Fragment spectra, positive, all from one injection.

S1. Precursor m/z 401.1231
s (>30%): 131.0494 [C9H7O+],151.0393 [C8H7O3+],181.0497 [C9H9O4+],189.0550 [C11H9O3+],191.0703 [C11H11O3+],299.0917 [C17H15O5+]
m (10-30%): 103.0548 [C8H7+],163.0755 [C10H11O2+],167.0704 [C9H11O3+],179.0340 [C9H7O4+],201.0541 [C12H9O3+],323.0915 [C19H15O5+ loss of C2H6O3],351.0864 [C20H15O6+ loss of CH6O2],355.1184 [C20H19O6+ loss of CH2O2]
Annotation: Composition C21H21O8+; not identified further. Estimated probability 0.99. Energy setting: 27.5.

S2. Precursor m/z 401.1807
s (>30%): 81.0707 [C6H9+],85.0291 [C4H5O2+],109.0653 [C7H9O+],153.0183 [C7H5O4+]
m (10-30%): 69.0344 [C4H5O+],71.0499 [C4H7O+],81.0342 [C5H5O+],91.0549 [C7H7+],93.0705 [C7H9+],107.0861 [C8H11+],109.0289 [C6H5O2+],119.0860 [C9H11+],121.0651 [C8H9O+],195.1381 [C12H19O2+]
Annotation: C19H29O9+; most likely C19H28O9 as [M+H]+. No structure assigned. Estimated probability 0.91. Energy setting: 27.5.

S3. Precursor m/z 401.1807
s (>30%): 69.0343 [C4H5O+],69.0707 [C5H9+],71.0500 [C4H7O+],81.0342 [C5H5O+],81.0706 [C6H9+],85.0291 [C4H5O2+],93.0704 [C7H9+],97.0288 [C5H5O2+],107.0859 [C8H11+],109.0652 [C7H9O+],109.1016 [C8H13+],119.0857 [C9H11+],153.0184 [C7H5O4+],261.1484 [C16H21O3+]
Annotation: C19H29O9+; most likely C19H28O9 as [M+H]+. No structure assigned. Estimated probability 0.93. Energy setting: 27.5.

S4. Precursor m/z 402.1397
s (>30%): 120.0447 [C7H6NO+]
m (10-30%): 194.0815 [C10H12NO3+],198.0552 [C12H8NO2+]
w (<10%): 85.0291 [C4H5O2+],92.0501 [C6H6N+],132.0446 [C8H6NO+],134.0603 [C8H8NO+],162.0548,212.0918 [C10H14NO4+]
Annotation: Ion formula probably C17H24NO10+. Estimated probability 0.81. Energy setting: 27.5.

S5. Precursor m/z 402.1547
s (>30%): 121.0651 [C8H9O+],175.0390 [C10H7O3+],219.0653 [C12H11O4+],265.0707 [C13H13O6+],402.1555 [C21H24NO7+ (precursor)]
m (10-30%): 91.0548 [C7H7+],93.0705 [C7H9+],103.0547 [C8H7+],119.0495 [C8H7O+],145.0285 [C9H5O2+],147.0441 [C9H7O2+],176.0466 [C10H8O3+•],177.0547 [C10H9O3+],201.0547 [C12H9O3+]
Annotation: Ion formula probably C21H24NO7+. Estimated probability 0.77. Energy setting: 27.5.

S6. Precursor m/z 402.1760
s (>30%): 149.0235 [C8H5O3+]
w (<10%): 121.0287,150.0270,223.0965 [C12H15O4+]
Annotation: C18H28NO9+; most likely C18H24O9 as [M+NH4]+. No structure assigned. Class: Organooxygen compounds. Estimated probability 1.00. Energy setting: 27.5.
Ranked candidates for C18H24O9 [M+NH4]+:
  CCCCOC(=O)c1ccccc1C(=O)OC1OC(CO)C(O)C(O)C1O (in silico) 0.20
  CCCCC1(O)OC(=O)c2cccc(OC3OC(CO)C(O)C(O)C3O)c21 0.05
  none of these 0.75

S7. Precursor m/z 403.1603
s (>30%): 107.0496 [C7H7O+],109.0289 [C6H5O2+],149.0600 [C9H9O2+],165.0550 [C9H9O3+],177.0547 [C10H9O3+],209.0812 [C11H13O4+]
m (10-30%): 59.0501 [C3H7O+],69.0344 [C4H5O+],79.0549 [C6H7+],95.0498 [C6H7O+],121.0652 [C8H9O+],139.0389 [C7H7O3+],151.0394 [C8H7O3+],167.0706 [C9H11O3+]
Annotation: C18H27O10+; most likely C18H26O10 as [M+H]+. No structure assigned. Estimated probability 0.86. Energy setting: 27.5.

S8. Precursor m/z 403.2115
s (>30%): 227.0704 [C14H11O3+],287.0916 [C16H15O5+],301.1071 [C17H17O5+],302.1148 [C17H18O5+•],325.1435 [C20H21O4+ loss of C3H10O2],340.1671 [C21H24O4+•],371.1853 [C22H27O5+ loss of CH4O],403.2115 [C23H31O6+ (precursor)]
m (10-30%): 241.0860 [C15H13O3+],269.0812,271.0966 [C16H15O4+],286.0839 [C16H14O5+•],333.1334 [C18H21O6+ loss of C5H10],388.1878 [C22H28O6+•]
Annotation: C23H30O6, [M+H]+: Schisanhenol or an isomer (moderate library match). COc1cc2c(c(O)c1OC)-c1c(cc(OC)c(OC)c1OC)CC(C)C(C)C2. Class: Phenylpropanoids and polyketides / Tannins. Energy setting: 27.5.

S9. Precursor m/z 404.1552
s (>30%): 105.0340 [C7H5O+],179.0706 [C10H11O3+]
m (10-30%): 79.0549 [C6H7+],123.0444 [C7H7O2+],197.0814 [C10H13O4+],207.0655 [C11H11O4+]
w (<10%): 85.0292 [C4H5O2+],86.0971,91.0548 [C7H7+],119.0496 [C8H7O+],121.0653 [C8H9O+],142.0177,175.0393 [C10H7O3+],225.0752 [C11H13O5+]
Annotation: C17H26NO10+; most likely C17H22O10 as [M+NH4]+. No structure assigned. Class: Organooxygen compounds. Estimated probability 0.93. Energy setting: 27.5.
Ranked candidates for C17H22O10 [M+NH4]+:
  COC1C(C(=O)O)OC(OCC(O)COC(=O)c2ccccc2)C(O)C1O 0.31
  COC(=O)C1OC(OCC(O)COC(=O)c2ccccc2)C(O)C(O)C1O (in silico) 0.05
  none of these 0.64

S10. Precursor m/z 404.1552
s (>30%): 91.0549 [C7H7+],105.0340 [C7H5O+],193.0861 [C11H13O3+]
m (10-30%): 179.0705 [C10H11O3+],211.0962 [C11H15O4+]
w (<10%): 57.0345,75.0447,85.0291 [C4H5O2+],137.0600 [C8H9O2+],141.0181 [C6H5O4+],197.0812 [C10H13O4+]
Annotation: C17H26NO10+; most likely C17H22O10 as [M+NH4]+. No structure assigned. Class: Organooxygen compounds. Estimated probability 0.99. Energy setting: 27.5.

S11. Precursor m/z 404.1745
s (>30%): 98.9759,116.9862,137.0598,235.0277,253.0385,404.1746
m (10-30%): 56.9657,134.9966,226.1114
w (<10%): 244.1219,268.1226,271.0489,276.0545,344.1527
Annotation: No confident match or formula. Energy setting: 27.5.

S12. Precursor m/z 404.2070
s (>30%): 404.2069 [C22H30NO6+ (precursor)]
m (10-30%): 162.1279 [C11H16N+],204.1385 [C13H18NO+]
w (<10%): 69.0344 [C4H5O+],81.0706 [C6H9+],91.0548 [C7H7+],105.0703 [C8H9+],106.0657 [C7H8N+],120.0812 [C8H10N+],136.1124 [C9H14N+],154.1227 [C9H16NO+],232.1698 [C15H22NO+],243.1018 [C15H15O3+],275.1278 [C16H19O4+]
Annotation: C22H30NO6+; most likely C22H29NO6 as [M+H]+. No structure assigned. Estimated probability 0.97. Energy setting: 27.5.

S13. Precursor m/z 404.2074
s (>30%): 404.2070 [C22H30NO6+ (precursor)]
w (<10%): 67.0551 [C5H7+],69.0344 [C4H5O+],91.0549 [C7H7+],93.0706 [C7H9+],95.0499 [C6H7O+],96.0812 [C6H10N+],105.0704 [C8H9+],121.0654 [C8H9O+],138.1277 [C9H16N+],154.1229 [C9H16NO+],165.1277 [C11H17O+],204.1382 [C13H18NO+],220.1335 [C13H18NO2+]
Annotation: C22H30NO6+; most likely C22H29NO6 as [M+H]+. No structure assigned. Estimated probability 0.93. Energy setting: 27.5.
Ranked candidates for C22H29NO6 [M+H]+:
  Hydroxystemofoline, CCC(O)CC12C3CC4C5C(C)C(=C6OC(=O)C(C)=C6OC)OC5(O3)C1CCN42 0.45
  Oxystemofoline, COC1=C(C)C(=O)OC1=C1OC23OC4CC(C2C1C)N1CCC3C41CCCCO 0.07
  none of these 0.48

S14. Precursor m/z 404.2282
s (>30%): 125.0600 [C7H9O2+],163.1119 [C11H15O+],225.1485 [C13H21O3+]
m (10-30%): 83.0498 [C5H7O+],85.0292 [C4H5O2+],123.0807 [C8H11O+],151.0756 [C9H11O2+],181.1227 [C11H17O2+],189.1275 [C13H17O+],207.1378 [C13H19O2+]
w (<10%): 91.0549 [C7H7+],119.0857 [C9H11+],121.1015 [C9H13+],145.1015 [C11H13+]
Annotation: C19H34NO8+; most likely C19H30O8 as [M+NH4]+. No structure assigned. Estimated probability 1.00. Energy setting: 27.5.

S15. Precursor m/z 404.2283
s (>30%): 93.0705 [C7H9+],97.0654 [C6H9O+],105.0704 [C8H9+],107.0860 [C8H11+],135.0806 [C9H11O+],147.1168 [C11H15+],165.1275 [C11H17O+],207.1382 [C13H19O2+],225.1486 [C13H21O3+]
m (10-30%): 79.0551 [C6H7+],81.0706 [C6H9+],109.0655 [C7H9O+],119.0859 [C9H11+],189.1272 [C13H17O+]
Annotation: Composition C19H34NO8+; not identified further. Estimated probability 1.00. Energy setting: 27.5.

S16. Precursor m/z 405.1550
s (>30%): 106.0419 [C7H6O+•],121.0651 [C8H9O+],149.0600 [C9H9O2+],151.0392 [C8H7O3+],177.0548 [C10H9O3+],181.0861 [C10H13O3+],209.0811 [C11H13O4+]
m (10-30%): 91.0549 [C7H7+],93.0342 [C6H5O+],103.0549 [C8H7+],125.0601 [C7H9O2+],137.0598 [C8H9O2+],147.0441 [C9H7O2+],153.0911 [C9H13O2+]
Annotation: C21H25O8+; most likely C21H24O8 as [M+H]+. No structure assigned. Estimated probability 0.77. Energy setting: 27.5.

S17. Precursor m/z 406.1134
s (>30%): 81.0342 [C5H5O+],106.0292 [C6H4NO+],124.0396 [C6H6NO2+],250.0711 [C12H12NO5+]
m (10-30%): 69.0343 [C4H5O+],78.0346 [C5H4N+],109.0288 [C6H5O2+],163.0754 [C10H11O2+],181.0496 [C9H9O4+],268.0818 [C12H14NO6+]
w (<10%): 85.0292 [C4H5O2+],97.0290 [C5H5O2+],107.0496 [C7H7O+],127.0391 [C6H7O3+]
Annotation: C19H20NO9+; most likely C19H19NO9 as [M+H]+. No structure assigned. Estimated probability 0.96. Energy setting: 27.5.
Ranked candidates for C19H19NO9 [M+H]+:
  O=C(OCC1OC(Oc2ccccc2C(=O)O)C(O)C(O)C1O)c1cccnc1 (in silico) 0.12
  O=C(OCC1OC(OC(=O)c2ccc(O)cc2)C(O)C(O)C1O)c1cccnc1 (in silico) 0.03
  none of these 0.85

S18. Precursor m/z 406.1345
s (>30%): 81.0342 [C5H5O+],85.0291 [C4H5O2+],87.0084 [C3H3O3+],97.0290 [C5H5O2+],109.0287 [C6H5O2+],127.0392 [C6H7O3+],145.0497 [C6H9O4+]
m (10-30%): 69.0343 [C4H5O+],99.0447 [C5H7O2+],105.0186 [C3H5O4+],159.0291 [C6H7O5+],165.0546 [C9H9O3+],207.0651 [C11H11O4+],231.0468
Annotation: C16H24NO11+; most likely C16H20O11 as [M+NH4]+. No structure assigned. Class: Organooxygen compounds. Estimated probability 0.97. Energy setting: 27.5.
Ranked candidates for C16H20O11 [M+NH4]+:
  COc1cc(OC2OC(COC(=O)CC(=O)O)C(O)C(O)C2O)ccc1O (in silico) 0.13
  none of these 0.87

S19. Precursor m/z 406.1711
s (>30%): 167.0705 [C9H11O3+],177.0548 [C10H9O3+],227.0915 [C11H15O5+]
m (10-30%): 85.0292 [C4H5O2+],121.0652 [C8H9O+],149.0600 [C9H9O2+],209.0810 [C11H13O4+],244.0595
w (<10%): 69.0344,91.0550,103.0549,131.0495 [C9H7O+],137.0599 [C8H9O2+],159.0443 [C10H7O2+]
Annotation: C17H28NO10+; most likely C17H24O10 as [M+NH4]+. No structure assigned. Class: Organooxygen compounds. Estimated probability 0.96. Energy setting: 27.5.
Ranked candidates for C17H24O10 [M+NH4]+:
  COc1cc(CCC(=O)O)cc(OC)c1OC1OC(CO)C(O)C(O)C1O (in silico) 0.16
  COc1cc(CCC(=O)OC2OC(CO)C(O)C(O)C2O)cc(OC)c1O (in silico) 0.03
  none of these 0.81

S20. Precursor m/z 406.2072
s (>30%): 93.0705 [C7H9+],121.1015 [C9H13+]
m (10-30%): 79.0549 [C6H7+],91.0548 [C7H7+],105.0704 [C8H9+],107.0859 [C8H11+],139.1117 [C9H15O+],149.0962 [C10H13O+],167.1068 [C10H15O2+],227.1276 [C12H19O4+]
w (<10%): 81.0706 [C6H9+],85.0291 [C4H5O2+],123.1171 [C9H15+],209.1175 [C12H17O3+]
Annotation: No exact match. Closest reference: [(2S,3R,4S,5S,6R)-3,4,5-trihydroxy-6-(hydroxymethyl)oxan-2-yl] (2E,6E)-8-hydroxy-2,6-dimethylocta-2,6-dienoate, CC(=CCO)CCC=C(C)C(=O)OC1OC(CO)C(O)C(O)C1O ([M+NH4]+ 364.1966), shifted by +42.0106 (+C2H2O). So [M+NH4]+ of C18H28O9. The link is tentative. Energy setting: 27.5.

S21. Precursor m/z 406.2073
s (>30%): 93.0705 [C7H9+],121.1015 [C9H13+]
m (10-30%): 79.0549 [C6H7+],81.0706 [C6H9+],91.0548 [C7H7+],107.0860 [C8H11+],139.1118 [C9H15O+],149.0962 [C10H13O+],167.1070 [C10H15O2+],227.1279 [C12H19O4+]
w (<10%): 85.0291 [C4H5O2+],105.0703 [C8H9+],123.1171 [C9H15+],209.1171 [C12H17O3+]
Annotation: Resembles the [M+NH4]+ spectrum of [(2S,3R,4S,5S,6R)-3,4,5-trihydroxy-6-(hydroxymethyl)oxan-2-yl] (2E,6E)-8-hydroxy-2,6-dimethylocta-2,6-dienoate (CC(=CCO)CCC=C(C)C(=O)OC1OC(CO)C(O)C(O)C1O, m/z 364.1966); the precursor differs by +C2H2O. Likely C18H28O9, observed as [M+NH4]+. The link is tentative. Energy setting: 27.5.

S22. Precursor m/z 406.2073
s (>30%): 105.0705 [C8H9+],107.0860 [C8H11+],145.1013 [C11H13+],163.1120 [C11H15O+],191.1067 [C12H15O2+],209.1173 [C12H17O3+],227.1276 [C12H19O4+]
m (10-30%): 79.0547 [C6H7+],85.0290 [C4H5O2+],93.0704 [C7H9+],99.0445 [C5H7O2+],121.0650 [C8H9O+],121.1012 [C9H13+],181.1227 [C11H17O2+]
Annotation: C18H32NO9+; most likely C18H28O9 as [M+NH4]+. No structure assigned. Estimated probability 0.96. Energy setting: 27.5.
Ranked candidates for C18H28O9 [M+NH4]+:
  12:4+3O fatty acyl hexoside, O=C(O)CC1CCC(=O)C1CC=CCCOC1OC(CO)C(O)C(O)C1O 0.06
  CC=CC(CC1C(=O)CCC1CC(=O)O)OC1OC(CO)C(O)C(O)C1O 0.05
  none of these 0.89

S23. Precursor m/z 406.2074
s (>30%): 181.0860 [C10H13O3+],209.1175 [C12H17O3+],227.1279 [C12H19O4+]
m (10-30%): 166.0627 [C9H10O3+•],178.0989 [C11H14O2+•],194.0941 [C11H14O3+•]
w (<10%): 85.0292 [C4H5O2+],148.0519,151.0755 [C9H11O2+],163.0755 [C10H11O2+],168.0783,179.0706 [C10H11O3+],179.1060,228.1313
Annotation: C18H32NO9+; most likely C18H28O9 as [M+NH4]+. No structure assigned. Class: Fatty Acyls. Estimated probability 0.96. Energy setting: 27.5.
Ranked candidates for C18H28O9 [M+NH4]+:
  COc1cc(CCCOC2OC(CO)C(O)C(O)C2O)cc(OC)c1OC 0.50
  none of these 0.50

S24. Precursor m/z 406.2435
s (>30%): 81.0706 [C6H9+],83.0499 [C5H7O+],107.0860 [C8H11+],109.0652 [C7H9O+],121.1015 [C9H13+],163.1483 [C12H19+],209.1539 [C13H21O2+]
m (10-30%): 79.0551 [C6H7+],91.0549 [C7H7+],93.0705 [C7H9+],125.0963 [C8H13O+],149.1327 [C11H17+],153.0912 [C9H13O2+],181.1587 [C12H21O+]
Annotation: Composition C19H36NO8+; not identified further. Estimated probability 1.00. Energy setting: 27.5.

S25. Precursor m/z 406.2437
s (>30%): 167.1432 [C11H19O+],209.1537 [C13H21O2+]
m (10-30%): 55.0551 [C4H7+],81.0341 [C5H5O+],83.0499 [C5H7O+],83.0863 [C6H11+],106.0291,120.0813,124.0396,151.1119 [C10H15O+],250.0713
w (<10%): 109.1016 [C8H13+],182.1296,268.0820
Annotation: Composition C19H36NO8+; not identified further. Estimated probability 1.00. Energy setting: 27.5.

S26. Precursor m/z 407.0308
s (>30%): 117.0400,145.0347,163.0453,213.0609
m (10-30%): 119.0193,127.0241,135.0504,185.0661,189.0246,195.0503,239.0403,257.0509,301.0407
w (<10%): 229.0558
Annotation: Formula C18H9F3N2O4S ([M+H]+), rings plus double bonds: 14. No structure assigned. Energy setting: 27.5.

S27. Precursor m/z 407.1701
s (>30%): 193.0862 [C11H13O3+],211.0967 [C11H15O4+]
m (10-30%): 105.0704 [C8H9+],133.0650 [C9H9O+],150.0678 [C9H10O2+•],151.0392 [C8H7O3+],165.0914 [C10H13O2+],167.0704 [C9H11O3+]
w (<10%): 79.0550 [C6H7+],91.0548 [C7H7+],103.0548 [C8H7+],118.0417,137.0599 [C8H9O2+],151.0755 [C9H11O2+]
Annotation: C21H27O8+; most likely C21H26O8 as [M+H]+. No structure assigned. Estimated probability 0.96. Energy setting: 27.5.

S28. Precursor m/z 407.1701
s (>30%): 193.0861 [C11H13O3+],211.0967 [C11H15O4+]
m (10-30%): 105.0704 [C8H9+],133.0650 [C9H9O+],150.0678 [C9H10O2+•],151.0393 [C8H7O3+],165.0911 [C10H13O2+],167.0704 [C9H11O3+]
w (<10%): 79.0550 [C6H7+],91.0549 [C7H7+],103.0548 [C8H7+],118.0418,137.0599 [C8H9O2+],212.1008
Annotation: C21H27O8+; most likely C21H26O8 as [M+H]+. No structure assigned. Estimated probability 0.95. Energy setting: 27.5.

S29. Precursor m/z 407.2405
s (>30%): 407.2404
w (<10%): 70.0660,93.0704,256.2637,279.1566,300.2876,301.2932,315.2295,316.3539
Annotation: Not annotated. Energy setting: 27.5.

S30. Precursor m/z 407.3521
s (>30%): 99.0446 [C5H7O2+],125.0600 [C7H9O2+],389.3412 [C26H45O2+ loss of H2O]
m (10-30%): 55.0552 [C4H7+],57.0708 [C4H9+],69.0707 [C5H9+],71.0863 [C5H11+],81.0706 [C6H9+],83.0862 [C6H11+],95.0861 [C7H11+],97.1019 [C7H13+],407.3503 [C26H47O3+ (precursor)]
w (<10%): 67.0551 [C5H7+],109.1018 [C8H13+]
Annotation: Composition C26H47O3+; not identified further. Estimated probability 0.99. Energy setting: 27.5.
Ranked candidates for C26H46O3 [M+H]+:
  2-heptadecyl-4-hydroxy-2,3,4,6,7,8-hexahydrochromen-5-one, CCCCCCCCCCCCCCCCCC1CC(O)C2=C(CCCC2=O)O1 0.10
  2-[(Z,2S)-2-hydroxyhenicos-12-enyl]-2,3-dihydropyran-6-one, CCCCCCCCC=CCCCCCCCCCC(O)CC1CC=CC(=O)O1 0.06
  none of these 0.84

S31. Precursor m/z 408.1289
s (>30%): 106.0292 [C6H4NO+],109.0288 [C6H5O2+],124.0395 [C6H6NO2+]
m (10-30%): 78.0345 [C5H4N+],81.0342 [C5H5O+],250.0710 [C12H12NO5+],268.0815 [C12H14NO6+]
w (<10%): 69.0343,85.0290 [C4H5O2+],96.0450 [C5H6NO+],97.0291 [C5H5O2+],127.0392 [C6H7O3+],141.0546 [C7H9O3+],408.1277 [C19H22NO9+ (precursor)]
Annotation: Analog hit: Poliothrysoside | O=C(OCC1OC(Oc2ccc(O)cc2CO)C(O)C(O)C1O)c1ccccc1 | [M+H]+ | delta +0.9952 | +N -CH. Formula C19H21NO9, [M+H]+. The link is tentative. Energy setting: 27.5.

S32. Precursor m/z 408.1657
s (>30%): 107.0496 [C7H7O+]
Annotation: C20H26NO8+; most likely C20H22O8 as [M+NH4]+. No structure assigned. Estimated probability 0.96. Energy setting: 27.5.
Ranked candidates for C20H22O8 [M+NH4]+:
  O=C(OCc1ccccc1OC1OC(CO)C(O)C(O)C1O)c1ccccc1 0.48
  populin, O=C(OCC1OC(Oc2ccccc2CO)C(O)C(O)C1O)c1ccccc1 0.04
  none of these 0.48

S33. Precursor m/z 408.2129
s (>30%): 110.0717 [C5H8N3+],156.0768 [C6H10N3O2+]
m (10-30%): 86.0971 [C5H12N+],120.0811 [C8H10N+],408.2134 [C20H30N3O6+ (precursor)]
w (<10%): 83.0610 [C4H7N2+],84.0451 [C4H6NO+],93.0453 [C5H5N2+],95.0609 [C5H7N2+],121.0287,166.0864 [C9H12NO2+],215.1393 [C10H19N2O3+],346.2142,362.2077 [C19H28N3O4+ loss of CH2O2]
Annotation: C20H30N3O6+; most likely C20H29N3O6 as [M+H]+. No structure assigned. Class: Carboxylic acids and derivatives. Estimated probability 0.90. Energy setting: 27.5.

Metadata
Source given for the study: Persicaria chinensis
Acquired on: Q Exactive
Title: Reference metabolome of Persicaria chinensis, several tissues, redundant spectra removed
